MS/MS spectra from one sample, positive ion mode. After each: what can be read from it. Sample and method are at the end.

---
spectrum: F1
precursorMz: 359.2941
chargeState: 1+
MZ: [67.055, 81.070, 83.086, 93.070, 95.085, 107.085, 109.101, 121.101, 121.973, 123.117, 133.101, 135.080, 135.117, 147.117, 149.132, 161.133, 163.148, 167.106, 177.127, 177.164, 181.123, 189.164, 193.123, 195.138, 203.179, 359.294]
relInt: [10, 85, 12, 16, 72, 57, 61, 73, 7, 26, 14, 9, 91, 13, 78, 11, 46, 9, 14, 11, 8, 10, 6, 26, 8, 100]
ion: ["C5H7+", "C6H9+", "C6H11+", "C7H9+", "C7H11+", "C8H11+", "C8H13+", "C9H13+", null, "C9H15+", "C10H13+", "C9H11O+", "C10H15+", "C11H15+", "C11H17+", "C12H17+", "C12H19+", "C10H15O2+", "C12H17O+", "C13H21+", null, "C14H21+", null, "C12H19O2+", "C15H23+", "C24H39O2+ (precursor)"]
Interpretation: [M+H-H2O]+ of Lithocholic acid (C24H40O3); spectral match. CC(CCC(=O)O)C1CCC2C3CCC4CC(O)CCC4(C)C3CCC12C. Class: Lipids and lipid-like molecules / Steroids and steroid derivatives. tR 6.7 min.

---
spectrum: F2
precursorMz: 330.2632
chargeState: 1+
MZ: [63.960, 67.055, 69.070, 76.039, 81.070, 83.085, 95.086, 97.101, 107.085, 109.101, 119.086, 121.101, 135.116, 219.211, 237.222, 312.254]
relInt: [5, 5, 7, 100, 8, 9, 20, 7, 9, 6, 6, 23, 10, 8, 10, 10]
ion: [null, "C5H7+", "C5H9+", "C2H6NO2+", "C6H9+", "C6H11+", "C7H11+", "C7H13+", "C8H11+", "C8H13+", null, "C9H13+", "C10H15+", "C16H27+", "C16H29O+ (loss of C2H7NO3)", "C18H34NO3+ (loss of H2O)"]
Interpretation: Level 2: 3-hydroxyhexadecanoyl glycine | C18H35NO4 | [M+H]+ | CCCCCCCCCCCCCC(O)CC(=O)NCC(=O)O Chain, branch and double-bond positions are not determined. Class: Organic acids and derivatives > Carboxylic acids and derivatives. tR 6.5 min.

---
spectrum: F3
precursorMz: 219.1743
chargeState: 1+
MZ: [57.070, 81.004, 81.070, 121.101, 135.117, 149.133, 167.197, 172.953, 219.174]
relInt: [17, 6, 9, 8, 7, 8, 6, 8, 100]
ion: ["C4H9+", null, "C6H9+", "C9H13+ (loss of C6H10O)", "C10H15+ (loss of C5H8O)", "C11H17+ (loss of C4H6O)", null, null, "C15H23O+ (precursor)"]
Interpretation: Ion formula C15H23O+; adduct and structure open. Confidence 0.95. tR 6.6 min.
Candidates for C15H22O [M+H]+, with the chance of each: CC(=CC=C1C(C)=CCCC1(C)C)CC=O: 0.17; C=C1C2CCC(C2)C1(C)CCC=C(C)C=O: 0.06; 2-ethynyl-2,6,9,10-tetramethyl-1-oxaspiro[4.5]dec-6-ene, C#CC1(C)CCC2(O1)C(C)=CCC(C)C2C: 0.05; none of these: 0.72

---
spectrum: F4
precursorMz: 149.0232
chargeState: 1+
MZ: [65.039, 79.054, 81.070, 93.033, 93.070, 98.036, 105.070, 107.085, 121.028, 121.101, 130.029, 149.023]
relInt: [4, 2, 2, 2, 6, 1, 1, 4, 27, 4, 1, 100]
ion: ["C5H5+ (loss of C3O3)", null, null, "C6H5O+ (loss of C2O2)", null, null, null, null, "C7H5O2+ (loss of CO)", null, null, "C8H5O3+ (precursor)"]
Interpretation: Ion formula C8H5O3+; adduct and structure open. Confidence 1.00. tR 6.7 min.

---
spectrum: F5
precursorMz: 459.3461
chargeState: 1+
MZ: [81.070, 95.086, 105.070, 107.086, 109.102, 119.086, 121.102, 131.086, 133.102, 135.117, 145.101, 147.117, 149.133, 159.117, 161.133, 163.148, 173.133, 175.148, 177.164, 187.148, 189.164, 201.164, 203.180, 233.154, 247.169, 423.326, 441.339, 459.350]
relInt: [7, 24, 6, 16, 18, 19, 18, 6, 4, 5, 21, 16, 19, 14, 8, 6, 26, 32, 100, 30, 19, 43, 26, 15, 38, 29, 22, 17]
ion: ["C6H9+", "C7H11+", "C8H9+", "C8H11+", "C8H13+", "C9H11+", "C9H13+", "C10H11+", "C10H13+", "C10H15+", "C11H13+", "C11H15+", "C11H17+", "C12H15+", "C12H17+", "C12H19+", "C13H17+", "C13H19+", "C13H21+", "C14H19+", "C14H21+", "C15H21+", "C15H23+", "C15H21O2+", "C16H23O2+", "C29H43O2+ (loss of 2 H2O)", null, "C29H47O4+ (precursor)"]
Interpretation: Likely formula C29H46O4 ([M+H]+, ion C29H47O4+). Likely class: Prenol lipids. Confidence 0.96. tR 6.5 min.

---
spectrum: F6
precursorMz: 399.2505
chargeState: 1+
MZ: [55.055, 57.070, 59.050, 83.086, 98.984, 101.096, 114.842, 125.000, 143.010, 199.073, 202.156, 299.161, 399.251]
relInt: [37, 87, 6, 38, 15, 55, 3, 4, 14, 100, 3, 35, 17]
ion: ["C4H7+", "C4H9+ from *CCCC", "C3H7O+", "C6H11+", "H4O4P+", "C6H13O+ from *CCOCCCC", null, "C2H6O4P+", "C2H8O5P+", "C6H16O5P+", null, "C12H28O6P+ from *OP(=O)(OCCOCCCC)OCCOCCCC", "C18H40O7P+ (precursor)"]
Interpretation: Tri(butoxyethyl)phosphate, CCCCOCCOP(=O)(OCCOCCCC)OCCOCCCC; C18H39O7P, [M+H]+. No standard was run. Likely class: Organic phosphoric acids and derivatives. Confidence 0.97. tR 6.5 min.
Candidates for C18H39O7P [M+H]+, with the chance of each: Tri(butoxyethyl)phosphate, CCCCOCCOP(=O)(OCCOCCCC)OCCOCCCC: 0.97; none of these: 0.03

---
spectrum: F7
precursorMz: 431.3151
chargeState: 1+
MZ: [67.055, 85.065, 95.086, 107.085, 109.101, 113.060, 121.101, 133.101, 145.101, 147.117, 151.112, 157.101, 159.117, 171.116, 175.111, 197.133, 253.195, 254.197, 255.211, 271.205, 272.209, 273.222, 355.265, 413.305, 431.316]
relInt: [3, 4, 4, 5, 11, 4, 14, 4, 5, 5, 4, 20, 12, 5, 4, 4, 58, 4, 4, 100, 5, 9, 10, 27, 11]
ion: [null, "C5H9O+", null, "C8H11+", "C8H13+", "C6H9O2+", "C9H13+", "C10H13+", "C11H13+", "C11H15+", null, "C12H13+", "C12H15+", "C13H15+", null, null, "C19H25+", null, "C19H27+", "C19H27O+", null, "C19H29O+", null, "C27H41O3+ (loss of H2O)", "C27H43O4+ (precursor)"]
Interpretation: Ion formula C27H43O4+; adduct and structure open. Likely class: Steroids and steroid derivatives. Confidence 1.00. tR 6.5 min.

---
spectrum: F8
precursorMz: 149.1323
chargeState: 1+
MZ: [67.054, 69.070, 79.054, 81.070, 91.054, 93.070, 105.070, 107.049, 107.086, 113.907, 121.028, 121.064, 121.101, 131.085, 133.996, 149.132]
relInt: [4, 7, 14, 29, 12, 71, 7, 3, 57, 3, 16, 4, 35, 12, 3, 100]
ion: ["C5H7+ (loss of C6H10)", "C5H9+ (loss of C6H8)", "C6H7+ (loss of C5H10)", "C6H9+ (loss of C5H8)", "C7H7+ (loss of C4H10)", "C7H9+ (loss of C4H8)", "C8H9+ (loss of C3H8)", null, "C8H11+ (loss of C3H6)", null, null, null, "C9H13+ (loss of C2H4)", null, null, "C11H17+ (precursor)"]
Interpretation: Ion formula C11H17+; adduct and structure open. Confidence 1.00. tR 6.5 min.

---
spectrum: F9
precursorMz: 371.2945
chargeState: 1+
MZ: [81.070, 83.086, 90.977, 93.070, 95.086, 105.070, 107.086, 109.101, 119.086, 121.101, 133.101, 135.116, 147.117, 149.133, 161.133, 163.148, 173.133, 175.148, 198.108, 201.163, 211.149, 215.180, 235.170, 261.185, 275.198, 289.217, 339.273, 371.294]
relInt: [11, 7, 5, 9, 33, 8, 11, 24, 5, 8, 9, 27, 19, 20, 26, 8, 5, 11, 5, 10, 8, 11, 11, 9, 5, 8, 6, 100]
ion: ["C6H9+", "C6H11+", null, "C7H9+", "C7H11+", "C8H9+", "C8H11+", "C8H13+", "C9H11+", "C9H13+", "C10H13+", "C10H15+", "C11H15+", "C11H17+", "C12H17+", "C12H19+", "C13H17+", "C13H19+", null, "C15H21+", "C16H19+", "C16H23+", "C15H23O2+", "C17H25O2+", null, "C19H29O2+ (loss of C6H10)", null, "C25H39O2+ (precursor)"]
Interpretation: Ion formula C25H39O2+; adduct and structure open. Likely class: Steroids and steroid derivatives. Confidence 1.00. tR 6.7 min.

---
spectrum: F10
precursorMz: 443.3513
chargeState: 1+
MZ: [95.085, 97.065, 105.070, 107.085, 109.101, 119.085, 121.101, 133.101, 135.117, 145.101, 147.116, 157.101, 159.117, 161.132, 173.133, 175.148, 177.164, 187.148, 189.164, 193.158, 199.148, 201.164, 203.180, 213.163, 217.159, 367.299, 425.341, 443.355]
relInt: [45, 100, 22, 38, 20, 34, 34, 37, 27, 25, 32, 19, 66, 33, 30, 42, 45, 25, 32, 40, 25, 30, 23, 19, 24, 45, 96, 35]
ion: ["C7H11+", null, "C8H9+", "C8H11+", "C8H13+", "C9H11+", "C9H13+", "C10H13+", "C10H15+", "C11H13+", "C11H15+", "C12H13+", "C12H15+", "C12H17+", "C13H17+", "C13H19+", "C13H21+", "C14H19+", "C14H21+", "C13H21O+", "C15H19+", "C15H21+", "C15H23+", "C16H21+", "C15H21O+", null, "C29H45O2+ (loss of H2O)", "C29H47O3+ (precursor)"]
Interpretation: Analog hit: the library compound | C=C(C)C1CCC2(C(=O)O)CCC3(C)C(CCC4C5(C)CCC(=O)C(C)(C)C5C(O)CC43C)C12 | [M+H]+ | delta -27.9949 | -CO. 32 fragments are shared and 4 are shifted. Likely C29H46O3, observed as [M+H]+. Treat the relationship as a lead only. tR 6.4 min.

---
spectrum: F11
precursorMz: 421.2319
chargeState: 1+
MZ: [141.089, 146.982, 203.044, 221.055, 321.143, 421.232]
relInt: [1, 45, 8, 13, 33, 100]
ion: [null, "C2H5NaO4P+", "C6H13NaO4P+", "C6H15NaO5P+", "C12H27NaO6P+", "C18H39NaO7P+ (precursor)"]
Interpretation: Likely formula C18H39O7P ([M+Na]+, ion C18H39NaO7P+). Likely class: Organic phosphoric acids and derivatives. Confidence 1.00. tR 6.5 min.
Candidates for C18H39O7P [M+Na]+, with the chance of each: Tri(butoxyethyl)phosphate, CCCCOCCOP(=O)(OCCOCCCC)OCCOCCCC: 0.17; none of these: 0.83

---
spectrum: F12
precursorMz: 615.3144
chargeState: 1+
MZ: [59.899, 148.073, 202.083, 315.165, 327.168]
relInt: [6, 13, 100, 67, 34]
ion: [null, "C7H11NNaO+", "C10H13NNaO2+", "C13H23N4O5+", "C17H24N2NaO3+"]
Interpretation: Likely formula C33H44N4O6 ([M+Na]+, ion C33H44N4NaO6+). Likely class: Tetrapyrroles and derivatives. Confidence 0.96. tR 6.6 min.
Candidates for C33H44N4O6 [M+Na]+, with the chance of each: C=CC1=C(C)C(Cc2[nH]c(CC3=C(CCC(=O)O)C(C)C(=CC4NC(=O)C(C)C4CC)N3)c(CCC(=O)O)c2C)NC1=O: 0.14; none of these: 0.86

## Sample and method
Source: Mus musculus
Mass spectrometer: Q Exactive
Preparation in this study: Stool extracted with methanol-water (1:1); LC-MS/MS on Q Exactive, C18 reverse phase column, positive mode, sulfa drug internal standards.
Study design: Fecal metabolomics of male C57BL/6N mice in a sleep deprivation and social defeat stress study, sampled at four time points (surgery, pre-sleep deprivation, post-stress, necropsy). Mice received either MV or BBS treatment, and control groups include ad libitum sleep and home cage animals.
Sample: time: necropsy; treatment: BBS (control); latitude and longitude as deposited: 42.06 N, 87.67 W; strain: C57BL/6N; sleep: sleep deprivation; material: stool; extract: methanol-water (1:1); method: C18 reverse phase, positive mode, Q Exactive
Data set: ONR Primary - Stool
